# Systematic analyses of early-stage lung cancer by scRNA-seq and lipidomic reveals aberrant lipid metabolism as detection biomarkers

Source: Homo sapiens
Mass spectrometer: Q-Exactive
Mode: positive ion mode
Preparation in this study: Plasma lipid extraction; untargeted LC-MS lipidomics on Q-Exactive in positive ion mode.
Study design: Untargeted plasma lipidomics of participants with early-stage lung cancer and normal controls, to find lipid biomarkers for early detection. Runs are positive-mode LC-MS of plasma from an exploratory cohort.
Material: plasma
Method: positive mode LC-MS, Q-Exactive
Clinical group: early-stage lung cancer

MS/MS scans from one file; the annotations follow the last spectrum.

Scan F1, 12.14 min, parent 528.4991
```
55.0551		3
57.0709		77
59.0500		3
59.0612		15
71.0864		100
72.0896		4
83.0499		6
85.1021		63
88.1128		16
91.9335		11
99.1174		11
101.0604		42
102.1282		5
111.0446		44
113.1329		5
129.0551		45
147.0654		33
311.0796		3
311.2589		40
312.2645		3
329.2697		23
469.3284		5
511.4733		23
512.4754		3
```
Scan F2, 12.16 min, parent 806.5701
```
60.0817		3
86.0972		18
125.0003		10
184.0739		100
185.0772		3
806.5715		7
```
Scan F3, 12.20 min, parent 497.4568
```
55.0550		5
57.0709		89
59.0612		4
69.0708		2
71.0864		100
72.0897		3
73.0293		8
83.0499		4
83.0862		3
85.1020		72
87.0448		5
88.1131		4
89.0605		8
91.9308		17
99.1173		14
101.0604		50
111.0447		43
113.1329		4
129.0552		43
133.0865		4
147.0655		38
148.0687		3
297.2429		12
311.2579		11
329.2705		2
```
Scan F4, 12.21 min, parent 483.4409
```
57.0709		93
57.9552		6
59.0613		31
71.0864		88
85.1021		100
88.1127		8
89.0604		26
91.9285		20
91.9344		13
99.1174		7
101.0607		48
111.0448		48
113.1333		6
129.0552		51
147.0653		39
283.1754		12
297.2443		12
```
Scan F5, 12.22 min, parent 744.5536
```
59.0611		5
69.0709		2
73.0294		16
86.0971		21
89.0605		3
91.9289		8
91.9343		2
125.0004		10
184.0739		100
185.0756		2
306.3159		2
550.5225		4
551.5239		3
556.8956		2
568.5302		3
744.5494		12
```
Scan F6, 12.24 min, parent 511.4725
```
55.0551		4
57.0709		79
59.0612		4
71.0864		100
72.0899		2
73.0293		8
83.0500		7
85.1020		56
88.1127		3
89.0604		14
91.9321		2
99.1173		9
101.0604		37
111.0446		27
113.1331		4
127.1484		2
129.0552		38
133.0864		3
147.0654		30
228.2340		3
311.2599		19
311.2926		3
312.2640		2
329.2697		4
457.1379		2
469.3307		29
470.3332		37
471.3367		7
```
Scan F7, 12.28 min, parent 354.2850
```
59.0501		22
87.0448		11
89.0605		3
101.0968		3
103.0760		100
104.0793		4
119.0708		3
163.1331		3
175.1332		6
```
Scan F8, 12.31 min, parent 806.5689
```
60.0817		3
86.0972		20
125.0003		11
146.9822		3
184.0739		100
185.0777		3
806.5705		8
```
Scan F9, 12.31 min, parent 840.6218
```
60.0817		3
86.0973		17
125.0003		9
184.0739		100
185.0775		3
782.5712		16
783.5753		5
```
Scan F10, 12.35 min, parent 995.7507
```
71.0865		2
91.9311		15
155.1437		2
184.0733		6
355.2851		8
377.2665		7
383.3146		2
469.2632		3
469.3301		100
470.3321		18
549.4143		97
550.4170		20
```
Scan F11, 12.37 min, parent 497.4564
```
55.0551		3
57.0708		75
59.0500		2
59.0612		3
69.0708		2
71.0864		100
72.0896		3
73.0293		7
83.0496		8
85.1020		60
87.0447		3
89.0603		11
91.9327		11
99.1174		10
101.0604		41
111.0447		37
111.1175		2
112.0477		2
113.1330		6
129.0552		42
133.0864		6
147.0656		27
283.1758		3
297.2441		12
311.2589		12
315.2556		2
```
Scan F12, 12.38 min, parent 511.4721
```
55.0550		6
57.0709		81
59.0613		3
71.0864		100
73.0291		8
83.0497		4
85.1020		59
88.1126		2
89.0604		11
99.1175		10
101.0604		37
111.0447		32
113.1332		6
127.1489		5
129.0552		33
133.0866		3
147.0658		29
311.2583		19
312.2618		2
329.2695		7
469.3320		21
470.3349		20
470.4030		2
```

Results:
F1 (528.4991): The ion is C32H66NO4+. Class: Fatty Acyls. Estimated probability 1.00.
Fragment ions: 511.4733 C32H63O4+ | 329.2697 C19H37O4+ | 147.0654 C6H11O4+ | 129.0551 C6H9O3+ | 113.1329 C8H17+ | 111.0446 C6H7O2+ | 101.0604 C5H9O2+ | 99.1174 C7H15+ | 85.1021 C6H13+ | 83.0499 C5H7O+ | 71.0864 C5H11+ | 57.0709 C4H9+
F2 (806.5701): phosphatidylcholine; PC 38:6; C46H80NO8P; [M+H]+. Only the total of carbons and double bonds is known.
Fragment ions: 806.5715 C46H81NO8P+ (precursor) | 184.0739 C5H15NO4P+ | 125.0003 C2H6O4P+ | 86.0972 C5H12N+
F3 (497.4568): The ion is C31H61O4+.
Fragment ions: 311.2579 C19H35O3+ | 297.2429 C18H33O3+ | 147.0655 C6H11O4+ | 129.0552 C6H9O3+ | 111.0447 C6H7O2+ | 101.0604 C5H9O2+ | 99.1173 C7H15+ | 87.0448 C4H7O2+ | 85.1020 C6H13+ | 83.0499 C5H7O+ | 73.0293 C3H5O2+ | 71.0864 C5H11+ | 57.0709 C4H9+ | 55.0550 C4H7+
F4 (483.4409): Ion C30H59O4+, likely [M+H]+ of C30H58O4; structure open.
Ranked candidates for C30H58O4 [M+H]+: 0.24 bis(10-methylundecyl) hexanedioate, CC(C)CCCCCCCCCOC(=O)CCCCC(=O)OCCCCCCCCCC(C)C | 0.09 didodecyl hexanedioate, CCCCCCCCCCCCOC(=O)CCCCC(=O)OCCCCCCCCCCCC | 0.05 bis(2-ethyldecyl) hexanedioate, CCCCCCCCC(CC)COC(=O)CCCCC(=O)OCC(CC)CCCCCCCC | 0.04 bis(2-butyloctyl) hexanedioate, CCCCCCC(CCCC)COC(=O)CCCCC(=O)OCC(CCCC)CCCCCC | 0.58 none of these
Fragment ions: 297.2443 C18H33O3+ | 147.0653 C6H11O4+ | 129.0552 C6H9O3+ | 113.1333 C8H17+ | 111.0448 C6H7O2+ | 101.0607 C5H9O2+ | 99.1174 C7H15+ | 85.1021 C6H13+ | 71.0864 C5H11+ | 57.0709 C4H9+
F5 (744.5536): The ion is C41H79NO8P+.
Fragment ions: 744.5494 C41H79NO8P+ (precursor) | 550.5225 C35H68NO3+ | 184.0739 C5H15NO4P+ | 125.0004 C2H6O4P+ | 86.0971 C5H12N+ | 73.0294 C3H5O2+
F6 (511.4725): The ion is C32H63O4+. Estimated probability 0.99.
Fragment ions: 311.2599 C19H35O3+ | 147.0654 C6H11O4+ | 129.0552 C6H9O3+ | 113.1331 C8H17+ | 111.0446 C6H7O2+ | 101.0604 C5H9O2+ | 99.1173 C7H15+ | 85.1020 C6H13+ | 83.0500 C5H7O+ | 73.0293 C3H5O2+ | 71.0864 C5H11+ | 57.0709 C4H9+
F7 (354.2850): Ion C17H40NO6+, likely [M+NH4]+ of C17H36O6; structure open. Class: Organooxygen compounds. Estimated probability 0.95.
Ranked candidates for C17H36O6 [M+NH4]+: 0.42 CCCCOCCOCCOCOCCOCCOCCCC | 0.58 none of these
Fragment ions: 175.1332 C9H19O3+ | 103.0760 C5H11O2+ | 87.0448 C4H7O2+ | 59.0501 C3H7O+
F8 (806.5689): [M+H]+ of PC 38:6, C46H80NO8P. Estimated probability 0.99.
Fragment ions: 806.5705 C46H81NO8P+ (precursor) | 184.0739 C5H15NO4P+ | 125.0003 C2H6O4P+ | 86.0972 C5H12N+
F9 (840.6218): No confident match or formula.
F10 (995.7507): No confident match or formula.
F11 (497.4564): The ion is C31H61O4+. Class: Fatty Acyls. Estimated probability 0.99.
Fragment ions: 311.2589 C19H35O3+ | 297.2441 C18H33O3+ | 147.0656 C6H11O4+ | 129.0552 C6H9O3+ | 113.1330 C8H17+ | 111.0447 C6H7O2+ | 101.0604 C5H9O2+ | 99.1174 C7H15+ | 85.1020 C6H13+ | 83.0496 C5H7O+ | 73.0293 C3H5O2+ | 71.0864 C5H11+ | 57.0708 C4H9+
F12 (511.4721): The ion is C32H63O4+.
Fragment ions: 329.2695 C19H37O4+ | 311.2583 C19H35O3+ | 147.0658 C6H11O4+ | 129.0552 C6H9O3+ | 127.1489 C9H19+ | 113.1332 C8H17+ | 111.0447 C6H7O2+ | 101.0604 C5H9O2+ | 99.1175 C7H15+ | 85.1020 C6H13+ | 73.0291 C3H5O2+ | 71.0864 C5H11+ | 57.0709 C4H9+ | 55.0550 C4H7+
